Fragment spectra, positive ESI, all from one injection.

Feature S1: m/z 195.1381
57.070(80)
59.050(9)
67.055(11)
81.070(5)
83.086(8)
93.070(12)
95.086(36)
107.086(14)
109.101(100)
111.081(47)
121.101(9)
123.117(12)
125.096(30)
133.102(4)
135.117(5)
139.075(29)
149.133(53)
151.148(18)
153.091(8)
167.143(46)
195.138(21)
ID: The ion is C12H19O2+. tR 4.8 min.
Peak formulas, by exact mass: 195.138 C12H19O2+ precursor; 167.143 C11H19O+ (CO lost); 153.091 C9H13O2+ (C3H6 lost); 151.148 C11H19+ (CO2 lost); 149.133 C11H17+ (CH2O2 lost); 139.075 C8H11O2+ (C4H8 lost); 135.117 C10H15+ (C2H4O2 lost); 133.102 C10H13+ (C2H6O2 lost); 125.096 C8H13O+ (C4H6O lost); 123.117 C9H15+ (C3H4O2 lost); 121.101 C9H13+ (C3H6O2 lost); 111.081 C7H11O+ (C5H8O lost); 109.101 C8H13+ (C4H6O2 lost); 107.086 C8H11+ (C4H8O2 lost); 95.086 C7H11+; 93.070 C7H9+; 83.086 C6H11+; 81.070 C6H9+; 67.055 C5H7+; 59.050 C3H7O+; 57.070 C4H9+

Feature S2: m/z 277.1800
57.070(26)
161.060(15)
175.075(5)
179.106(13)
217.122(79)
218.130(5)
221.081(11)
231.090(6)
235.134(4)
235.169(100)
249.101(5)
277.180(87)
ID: The ion is C17H25O3+. tR 5.1 min.
Possible structures (probability): (2,6-ditert-butyl-4-formylphenyl) acetate, CC(=O)Oc1c(C(C)(C)C)cc(C=O)cc1C(C)(C)C as [M+H]+ 0.25; 3,5-Di-tert-butyl-4-hydroxycinnamic acid, (E)-, CC(C)(C)c1cc(C=CC(=O)O)cc(C(C)(C)C)c1O as [M+H]+ 0.07; 6,8-ditert-butyl-2-hydroxy-2,3-dihydrochromen-4-one, CC(C)(C)c1cc2c(c(C(C)(C)C)c1)OC(O)CC2=O as [M+H]+ 0.04; CC(C)(C)c1cc(C(O)CC(=O)O)cc(C(C)(C)C)c1O as [M+H-H2O]+ 0.03; not listed 0.61
Peak formulas, by exact mass: 277.180 C17H25O3+ precursor; 235.169 C15H23O2+ (C2H2O lost); 235.134 C14H19O3+ (C3H6 lost); 217.122 C14H17O2+ (C3H8O lost); 179.106 C11H15O2+ (C6H10O lost); 175.075 C11H11O2+; 161.060 C10H9O2+; 57.070 C4H9+

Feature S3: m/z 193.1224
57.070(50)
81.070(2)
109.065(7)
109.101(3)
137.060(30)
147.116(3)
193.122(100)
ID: The ion is C12H17O2+. tR 5.2 min.
Peak formulas, by exact mass: 193.122 C12H17O2+ precursor; 147.116 C11H15+ (CH2O2 lost); 137.060 C8H9O2+ (C4H8 lost); 109.101 C8H13+ (C4H4O2 lost); 109.065 C7H9O+ (C5H8O lost); 81.070 C6H9+; 57.070 C4H9+

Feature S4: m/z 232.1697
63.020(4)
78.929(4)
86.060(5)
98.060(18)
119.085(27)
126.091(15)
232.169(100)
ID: Ion C15H22NO+, likely [M+H]+ of C15H21NO; structure open. tR 5.2 min.
Peak formulas, by exact mass: 232.169 C15H22NO+ precursor; 126.091 C7H12NO+; 119.085 C9H11+; 98.060 C5H8NO+; 86.060 C4H8NO+

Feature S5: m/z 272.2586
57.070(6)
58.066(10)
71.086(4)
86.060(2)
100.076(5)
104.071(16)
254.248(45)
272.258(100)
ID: Ion C16H34NO2+, likely [M+H]+ of C16H33NO2; structure open. tR 5.2 min.
Possible structures for C16H33NO2 [M+H]+ (probability): 2-(Dodecyldimethylammonio)acetate, CCCCCCCCCCCC[N+](C)(C)CC(=O)[O-] 0.45; 4-dodecyl-4-oxidomorpholin-4-ium, CCCCCCCCCCCC[N+]1([O-])CCOCC1 0.06; not listed 0.49
Peak formulas, by exact mass: 272.258 C16H34NO2+ precursor; 254.248 C16H32NO+ (H2O lost); 104.071 C4H10NO2+; 100.076 C5H10NO+; 86.060 C4H8NO+; 71.086 C5H11+; 58.066 C3H8N+; 57.070 C4H9+

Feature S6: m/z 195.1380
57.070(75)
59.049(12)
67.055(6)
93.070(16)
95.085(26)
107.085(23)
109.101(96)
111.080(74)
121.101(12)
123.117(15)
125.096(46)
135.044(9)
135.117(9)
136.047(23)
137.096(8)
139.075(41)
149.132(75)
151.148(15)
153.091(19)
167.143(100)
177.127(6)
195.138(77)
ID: The ion is C12H19O2+. tR 5.2 min.
Peak formulas, by exact mass: 195.138 C12H19O2+ precursor; 177.127 C12H17O+ (H2O lost); 167.143 C11H19O+ (CO lost); 153.091 C9H13O2+ (C3H6 lost); 151.148 C11H19+ (CO2 lost); 149.132 C11H17+ (CH2O2 lost); 139.075 C8H11O2+ (C4H8 lost); 137.096 C9H13O+ (C3H6O lost); 135.117 C10H15+ (C2H4O2 lost); 125.096 C8H13O+ (C4H6O lost); 123.117 C9H15+ (C3H4O2 lost); 121.101 C9H13+ (C3H6O2 lost); 111.080 C7H11O+ (C5H8O lost); 109.101 C8H13+ (C4H6O2 lost); 107.085 C8H11+ (C4H8O2 lost); 95.085 C7H11+; 93.070 C7H9+; 67.055 C5H7+; 59.049 C3H7O+; 57.070 C4H9+

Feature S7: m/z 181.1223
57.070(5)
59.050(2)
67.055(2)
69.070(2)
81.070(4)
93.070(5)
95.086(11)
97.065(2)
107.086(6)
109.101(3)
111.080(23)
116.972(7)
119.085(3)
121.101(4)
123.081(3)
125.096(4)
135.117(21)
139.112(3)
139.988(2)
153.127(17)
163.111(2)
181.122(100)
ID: Ion C11H17O2+, likely [M+H]+ of C11H16O2; structure open. tR 5.3 min.
Peak formulas, by exact mass: 181.122 C11H17O2+ precursor; 163.111 C11H15O+ (H2O lost); 153.127 C10H17O+ (CO lost); 139.112 C9H15O+ (C2H2O lost); 135.117 C10H15+ (CH2O2 lost); 125.096 C8H13O+ (C3H4O lost); 123.081 C8H11O+ (C3H6O lost); 121.101 C9H13+ (C2H4O2 lost); 119.085 C9H11+ (C2H6O2 lost); 111.080 C7H11O+ (C4H6O lost); 109.101 C8H13+ (C3H4O2 lost); 107.086 C8H11+ (C3H6O2 lost); 97.065 C6H9O+ (C5H8O lost); 95.086 C7H11+ (C4H6O2 lost); 93.070 C7H9+ (C4H8O2 lost); 81.070 C6H9+; 69.070 C5H9+; 67.055 C5H7+; 59.050 C3H7O+; 57.070 C4H9+

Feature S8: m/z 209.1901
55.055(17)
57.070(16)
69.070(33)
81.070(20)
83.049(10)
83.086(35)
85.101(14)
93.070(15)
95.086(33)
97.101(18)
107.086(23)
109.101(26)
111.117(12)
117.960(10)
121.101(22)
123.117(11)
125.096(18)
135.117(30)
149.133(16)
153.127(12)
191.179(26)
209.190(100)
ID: The ion is C14H25O+. tR 5.4 min.
Peak formulas, by exact mass: 209.190 C14H25O+ precursor; 191.179 C14H23+ (H2O lost); 153.127 C10H17O+ (C4H8 lost); 149.133 C11H17+ (C3H8O lost); 135.117 C10H15+ (C4H10O lost); 125.096 C8H13O+ (C6H12 lost); 123.117 C9H15+ (C5H10O lost); 121.101 C9H13+ (C5H12O lost); 111.117 C8H15+ (C6H10O lost); 109.101 C8H13+; 107.086 C8H11+; 97.101 C7H13+; 95.086 C7H11+; 93.070 C7H9+; 85.101 C6H13+; 83.086 C6H11+; 83.049 C5H7O+; 81.070 C6H9+; 69.070 C5H9+; 57.070 C4H9+; 55.055 C4H7+

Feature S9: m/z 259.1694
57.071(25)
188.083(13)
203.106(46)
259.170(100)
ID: The ion is C17H23O2+. tR 5.4 min.
Peak formulas, by exact mass: 259.170 C17H23O2+ precursor; 203.106 C13H15O2+ (C4H8 lost); 188.083 C12H12O2+•; 57.071 C4H9+

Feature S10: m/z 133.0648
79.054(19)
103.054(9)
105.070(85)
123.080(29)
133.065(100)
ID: The ion is C9H9O+. tR 5.5 min.
Peak formulas, by exact mass: 133.065 C9H9O+ precursor; 105.070 C8H9+ (CO lost); 103.054 C8H7+ (CH2O lost); 79.054 C6H7+ (C3H2O lost)

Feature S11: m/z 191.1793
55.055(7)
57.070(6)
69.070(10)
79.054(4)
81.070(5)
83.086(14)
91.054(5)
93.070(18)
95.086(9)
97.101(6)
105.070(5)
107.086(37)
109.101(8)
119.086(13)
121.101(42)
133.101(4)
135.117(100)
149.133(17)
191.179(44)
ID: The ion is C14H23+. tR 5.5 min.
Peak formulas, by exact mass: 191.179 C14H23+ precursor; 149.133 C11H17+ (C3H6 lost); 135.117 C10H15+ (C4H8 lost); 133.101 C10H13+ (C4H10 lost); 121.101 C9H13+ (C5H10 lost); 119.086 C9H11+ (C5H12 lost); 109.101 C8H13+ (C6H10 lost); 107.086 C8H11+ (C6H12 lost); 105.070 C8H9+ (C6H14 lost); 97.101 C7H13+ (C7H10 lost); 95.086 C7H11+ (C7H12 lost); 93.070 C7H9+ (C7H14 lost); 91.054 C7H7+; 83.086 C6H11+; 81.070 C6H9+; 79.054 C6H7+; 69.070 C5H9+; 57.070 C4H9+; 55.055 C4H7+

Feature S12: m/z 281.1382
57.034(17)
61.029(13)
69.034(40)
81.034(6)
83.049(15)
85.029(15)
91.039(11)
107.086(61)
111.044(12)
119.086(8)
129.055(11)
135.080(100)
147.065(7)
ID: The ion is C15H21O5+. tR 5.5 min.
Possible structures for C15H22O6 [M+H-H2O]+ (probability): Cc1ccc(C2OC(CO)C(O)C(C(O)CO)O2)cc1C 0.27; Cc1ccc(C2OCC(O)C(C(O)C(O)CO)O2)cc1C 0.09; Cc1ccc(C2OCC(O)C(C(O)C(O)CO)O2)c(C)c1 0.07; not listed 0.57
Peak formulas, by exact mass: 147.065 C6H11O4+; 135.080 C9H11O+; 129.055 C6H9O3+; 119.086 C9H11+; 111.044 C6H7O2+; 107.086 C8H11+; 91.039 C3H7O3+; 85.029 C4H5O2+; 83.049 C5H7O+; 81.034 C5H5O+; 69.034 C4H5O+; 61.029 C2H5O2+; 57.034 C3H5O+

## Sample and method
Source given for the study: environmental samples
Mass spectrometer: Q Exactive
Preparation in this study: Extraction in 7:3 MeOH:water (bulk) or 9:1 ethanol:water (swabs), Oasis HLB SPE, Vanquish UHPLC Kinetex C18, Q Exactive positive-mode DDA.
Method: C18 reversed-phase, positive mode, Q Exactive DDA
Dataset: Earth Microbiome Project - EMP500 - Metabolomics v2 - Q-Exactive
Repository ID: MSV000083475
